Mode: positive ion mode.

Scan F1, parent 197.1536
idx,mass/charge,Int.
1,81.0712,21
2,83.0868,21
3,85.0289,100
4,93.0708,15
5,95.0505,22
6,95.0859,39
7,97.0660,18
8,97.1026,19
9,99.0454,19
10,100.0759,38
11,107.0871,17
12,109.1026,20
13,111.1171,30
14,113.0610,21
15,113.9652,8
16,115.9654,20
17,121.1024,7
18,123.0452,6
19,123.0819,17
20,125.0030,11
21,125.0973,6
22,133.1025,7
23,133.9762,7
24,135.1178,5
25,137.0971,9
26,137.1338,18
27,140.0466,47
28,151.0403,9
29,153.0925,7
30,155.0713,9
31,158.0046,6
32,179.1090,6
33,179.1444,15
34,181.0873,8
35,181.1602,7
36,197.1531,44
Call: The ion is C12H21O2+. RT = 4.9 min.
Fragment ions: 83.0868: C6H11+ (loss of C6H10O2); 85.0289: C4H5O2+ (loss of C8H16); 93.0708: C7H9+ (loss of C5H12O2); 95.0859: C7H11+ (loss of C5H10O2); 97.0660: C6H9O+ (loss of C6H12O); 109.1026: C8H13+ (loss of C4H8O2); 111.1171: C8H15+ (loss of C4H6O2); 113.0610: C6H9O2+ (loss of C6H12); 121.1024: C9H13+ (loss of C3H8O2); 125.0973: C8H13O+ (loss of C4H8O); 133.1025: C10H13+ (loss of C2H8O2); 135.1178: C10H15+ (loss of C2H6O2); 137.0971: C9H13O+ (loss of C3H8O); 137.1338: C10H17+ (loss of C2H4O2); 153.0925: C9H13O2+ (loss of C3H8); 179.1444: C12H19O+ (loss of H2O); 197.1531: C12H21O2+ precursor
Structure candidates for C12H20O2 [M+H]+, most likely first: octyl but-2-ynoate, CC#CC(=O)OCCCCCCCC (0.19); not listed (0.81)

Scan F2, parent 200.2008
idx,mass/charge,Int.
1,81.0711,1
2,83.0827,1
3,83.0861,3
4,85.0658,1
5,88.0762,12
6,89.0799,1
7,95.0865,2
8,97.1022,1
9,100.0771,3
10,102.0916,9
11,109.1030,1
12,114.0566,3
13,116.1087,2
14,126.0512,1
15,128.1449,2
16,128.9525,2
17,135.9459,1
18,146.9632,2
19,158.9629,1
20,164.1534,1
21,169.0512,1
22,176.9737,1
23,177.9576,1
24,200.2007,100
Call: Likely formula C12H25NO ([M+H]+, ion C12H26NO+). RT = 5.1 min.
Fragment ions: 81.0711: C6H9+ (loss of C6H17NO); 83.0861: C6H11+ (loss of C6H15NO); 85.0658: C5H9O+ (loss of C7H17N); 88.0762: C4H10NO+ (loss of C8H16); 95.0865: C7H11+ (loss of C5H15NO); 97.1022: C7H13+ (loss of C5H13NO); 102.0916: C5H12NO+ (loss of C7H14); 200.2007: C12H26NO+ precursor
Structure candidates for C12H25NO [M+H]+, most likely first: N,N-Dimethyldecanamide, CCCCCCCCCC(=O)N(C)C (0.30); Dodecanamide, CCCCCCCCCCCC(N)=O (0.10); not listed (0.60)

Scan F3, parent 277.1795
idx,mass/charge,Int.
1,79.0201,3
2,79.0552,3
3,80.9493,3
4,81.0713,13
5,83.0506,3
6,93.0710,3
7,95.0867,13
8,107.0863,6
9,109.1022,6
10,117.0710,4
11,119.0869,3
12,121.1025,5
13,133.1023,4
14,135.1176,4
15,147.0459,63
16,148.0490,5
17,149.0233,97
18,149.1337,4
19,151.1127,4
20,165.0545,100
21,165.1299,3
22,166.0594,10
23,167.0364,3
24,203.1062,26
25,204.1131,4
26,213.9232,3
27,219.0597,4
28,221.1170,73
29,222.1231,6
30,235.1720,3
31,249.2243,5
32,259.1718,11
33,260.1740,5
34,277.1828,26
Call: Likely formula C17H24O3 ([M+H]+, ion C17H25O3+). RT = 5.1 min.
Fragment ions: 95.0867: C7H11+ (loss of C10H14O3); 107.0863: C8H11+ (loss of C9H14O3); 109.1022: C8H13+ (loss of C9H12O3); 121.1025: C9H13+ (loss of C8H12O3); 135.1176: C10H15+ (loss of C7H10O3); 149.0233: C8H5O3+ (loss of C9H20); 149.1337: C11H17+ (loss of C6H8O3); 151.1127: C10H15O+ (loss of C7H10O2); 165.0545: C9H9O3+ (loss of C8H16); 277.1828: C17H25O3+ precursor
Structure candidates for C17H24O3 [M+H]+, most likely first: 3,5-Di-tert-butyl-4-hydroxycinnamic acid, (E)-, CC(C)(C)c1cc(C=CC(=O)O)cc(C(C)(C)C)c1O (0.48); butyl 3-(4-butoxyphenyl)prop-2-enoate, CCCCOC(=O)C=Cc1ccc(OCCCC)cc1 (0.03); not listed (0.49)

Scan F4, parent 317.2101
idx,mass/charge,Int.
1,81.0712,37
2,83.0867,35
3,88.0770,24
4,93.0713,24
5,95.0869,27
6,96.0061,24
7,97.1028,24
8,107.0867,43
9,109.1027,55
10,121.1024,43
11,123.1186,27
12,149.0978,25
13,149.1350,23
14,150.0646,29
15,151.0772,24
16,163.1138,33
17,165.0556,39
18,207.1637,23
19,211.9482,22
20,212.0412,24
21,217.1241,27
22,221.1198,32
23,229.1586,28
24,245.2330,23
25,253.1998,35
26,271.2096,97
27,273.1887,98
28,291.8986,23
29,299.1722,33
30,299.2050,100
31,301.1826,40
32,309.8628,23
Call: No confident match or formula. RT = 5.1 min

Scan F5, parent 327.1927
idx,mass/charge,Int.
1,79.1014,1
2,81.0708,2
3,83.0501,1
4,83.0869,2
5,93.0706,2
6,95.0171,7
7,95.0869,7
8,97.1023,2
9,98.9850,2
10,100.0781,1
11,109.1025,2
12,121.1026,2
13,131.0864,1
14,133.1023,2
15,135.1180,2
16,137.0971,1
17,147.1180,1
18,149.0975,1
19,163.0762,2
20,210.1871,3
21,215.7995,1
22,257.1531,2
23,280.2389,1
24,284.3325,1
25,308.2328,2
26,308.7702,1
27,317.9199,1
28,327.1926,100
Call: The ion is C19H28NaO3+. This ion alone may not settle the call. RT = 5.2 min.
Fragment ions: 81.0708: C6H9+; 83.0501: C5H7O+; 93.0706: C7H9+; 95.0869: C7H11+; 97.1023: C7H13+; 109.1025: C8H13+; 121.1026: C9H13+; 131.0864: C10H11+ (loss of C9H17NaO3); 133.1023: C10H13+ (loss of C9H15NaO3); 135.1180: C10H15+ (loss of C9H13NaO3); 137.0971: C9H13O+ (loss of C10H15NaO2); 147.1180: C11H15+ (loss of C8H13NaO3); 149.0975: C10H13O+ (loss of C9H15NaO2); 163.0762: C10H11O2+ (loss of C9H17NaO); 257.1531: C15H22NaO2+ (loss of C4H6O); 327.1926: C19H28NaO3+ precursor

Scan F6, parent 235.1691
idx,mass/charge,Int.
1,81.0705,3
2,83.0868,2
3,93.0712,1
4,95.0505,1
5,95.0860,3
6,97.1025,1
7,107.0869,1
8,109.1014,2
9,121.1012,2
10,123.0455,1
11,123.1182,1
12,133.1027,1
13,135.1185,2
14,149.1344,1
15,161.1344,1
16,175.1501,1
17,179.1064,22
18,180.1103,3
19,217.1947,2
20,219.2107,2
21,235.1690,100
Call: The ion is C15H23O2+. RT = 5.3 min.
Fragment ions: 81.0705: C6H9+ (loss of C9H14O2); 83.0868: C6H11+ (loss of C9H12O2); 95.0860: C7H11+ (loss of C8H12O2); 97.1025: C7H13+ (loss of C8H10O2); 109.1014: C8H13+ (loss of C7H10O2); 121.1012: C9H13+ (loss of C6H10O2); 123.0455: C7H7O2+ (loss of C8H16); 123.1182: C9H15+ (loss of C6H8O2); 133.1027: C10H13+ (loss of C5H10O2); 179.1064: C11H15O2+ (loss of C4H8); 235.1690: C15H23O2+ precursor

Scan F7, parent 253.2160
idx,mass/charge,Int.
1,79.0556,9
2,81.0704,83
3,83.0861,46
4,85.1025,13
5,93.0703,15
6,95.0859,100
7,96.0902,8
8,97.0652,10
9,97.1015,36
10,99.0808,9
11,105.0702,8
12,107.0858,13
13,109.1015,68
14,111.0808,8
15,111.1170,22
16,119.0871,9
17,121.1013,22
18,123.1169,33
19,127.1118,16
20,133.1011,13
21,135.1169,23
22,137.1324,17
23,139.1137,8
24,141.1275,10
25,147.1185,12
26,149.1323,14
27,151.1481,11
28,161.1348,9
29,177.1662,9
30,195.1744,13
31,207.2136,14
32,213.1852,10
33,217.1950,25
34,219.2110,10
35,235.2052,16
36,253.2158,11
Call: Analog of FA 20:2; mass difference -56.0626, -C4H8. (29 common, 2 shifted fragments) Ion C16H29O2+, neutral C16H28O2. Probably C4H8 fewer (shorter chain); the site is not known. Treat the relationship as a lead only. RT = 5.3 min.
Fragment ions: 81.0704: C6H9+ (loss of C10H20O2); 83.0861: C6H11+ (loss of C10H18O2); 93.0703: C7H9+ (loss of C9H20O2); 95.0859: C7H11+ (loss of C9H18O2); 97.0652: C6H9O+ (loss of C10H20O); 97.1015: C7H13+ (loss of C9H16O2); 99.0808: C6H11O+ (loss of C10H18O); 105.0702: C8H9+ (loss of C8H20O2); 107.0858: C8H11+ (loss of C8H18O2); 109.1015: C8H13+ (loss of C8H16O2); 111.0808: C7H11O+ (loss of C9H18O); 111.1170: C8H15+ (loss of C8H14O2); 121.1013: C9H13+ (loss of C7H16O2); 123.1169: C9H15+ (loss of C7H14O2); 133.1011: C10H13+ (loss of C6H16O2); 135.1169: C10H15+ (loss of C6H14O2); 137.1324: C10H17+ (loss of C6H12O2); 149.1323: C11H17+ (loss of C5H12O2); 151.1481: C11H19+ (loss of C5H10O2); 217.1950: C16H25+ (loss of 2 H2O); 253.2158: C16H29O2+ precursor

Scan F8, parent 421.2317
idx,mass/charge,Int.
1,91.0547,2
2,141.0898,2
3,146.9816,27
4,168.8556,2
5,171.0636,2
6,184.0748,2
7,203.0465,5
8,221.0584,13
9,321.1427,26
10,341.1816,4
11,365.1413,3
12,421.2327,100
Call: Likely formula C18H39O7P ([M+Na]+, ion C18H39NaO7P+). RT = 5.4 min.
Fragment ions: 91.0547: C7H7+; 141.0898: C6H14NaO2+; 146.9816: C2H5NaO4P+; 171.0636: C6H12NaO4+; 421.2327: C18H39NaO7P+ precursor
Structure candidates for C18H39O7P [M+Na]+, most likely first: Tri(butoxyethyl)phosphate, CCCCOCCOP(=O)(OCCOCCCC)OCCOCCCC (0.17); not listed (0.83)

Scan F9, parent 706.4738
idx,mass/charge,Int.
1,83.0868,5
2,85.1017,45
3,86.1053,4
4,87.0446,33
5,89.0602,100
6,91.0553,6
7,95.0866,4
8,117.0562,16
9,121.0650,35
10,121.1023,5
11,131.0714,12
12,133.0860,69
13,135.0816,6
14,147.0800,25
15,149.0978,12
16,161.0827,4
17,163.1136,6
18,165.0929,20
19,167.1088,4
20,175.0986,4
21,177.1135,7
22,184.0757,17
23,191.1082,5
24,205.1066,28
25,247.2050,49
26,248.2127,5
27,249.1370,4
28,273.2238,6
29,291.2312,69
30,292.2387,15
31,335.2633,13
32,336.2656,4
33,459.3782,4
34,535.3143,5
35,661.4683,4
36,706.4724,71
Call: Likely formula C36H64O12 ([M+NH4]+, ion C36H68NO12+). RT = 5.6 min.
Fragment ions: 83.0868: C6H11+; 85.1017: C6H13+; 87.0446: C4H7O2+; 89.0602: C4H9O2+; 91.0553: C7H7+; 121.0650: C8H9O+; 121.1023: C9H13+; 131.0714: C6H11O3+; 133.0860: C6H13O3+; 135.0816: C9H11O+; 147.0800: C10H11O+; 177.1135: C8H17O4+; 184.0757: C12H10NO+; 191.1082: C12H15O2+; 535.3143: C26H47O11+ (loss of C10H21NO); 706.4724: C36H68NO12+ precursor
Structure candidates for C36H64O12 [M+NH4]+, most likely first: CCCCCCCCCc1ccc(OCCOCCOCCOCCOCCOCCOCCOCCOCCOCCC(=O)O)cc1 (0.25); CCCCCCCCCc1ccc(OCCOCCOCCOCCOCCOCCOCCOCCOCCOCC(=O)OC)cc1 (0.04); not listed (0.71)

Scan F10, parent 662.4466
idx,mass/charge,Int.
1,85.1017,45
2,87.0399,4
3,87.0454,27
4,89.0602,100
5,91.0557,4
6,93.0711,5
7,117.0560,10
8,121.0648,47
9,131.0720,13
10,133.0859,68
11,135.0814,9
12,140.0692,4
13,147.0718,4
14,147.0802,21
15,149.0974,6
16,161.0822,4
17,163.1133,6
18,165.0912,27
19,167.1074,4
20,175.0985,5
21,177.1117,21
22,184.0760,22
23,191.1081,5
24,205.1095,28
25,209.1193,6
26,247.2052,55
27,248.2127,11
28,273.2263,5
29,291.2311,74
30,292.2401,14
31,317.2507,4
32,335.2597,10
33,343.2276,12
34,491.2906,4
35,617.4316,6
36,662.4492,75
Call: The ion is C34H64NO11+. RT = 5.6 min.
Fragment ions: 85.1017: C6H13+; 89.0602: C4H9O2+; 93.0711: C7H9+; 117.0560: C5H9O3+; 121.0648: C8H9O+; 133.0859: C6H13O3+; 135.0814: C9H11O+; 147.0802: C10H11O+; 149.0974: C10H13O+; 161.0822: C7H13O4+; 163.1133: C11H15O+; 165.0912: C10H13O2+; 167.1074: C10H15O2+; 184.0760: C12H10NO+; 191.1081: C12H15O2+; 205.1095: C12H15NO2+•; 292.2401: C19H32O2+•; 335.2597: C21H35O3+; 343.2276: C22H31O3+; 662.4492: C34H64NO11+ precursor

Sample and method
Source given for the study: drinking fountain
Mass spectrometer: Q Exactive
Preparation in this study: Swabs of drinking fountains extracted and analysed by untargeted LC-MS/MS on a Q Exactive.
Material: drinking fountain swab
Setting: public drinking fountain
Title: Wide MS Course Human Habitat Group 5
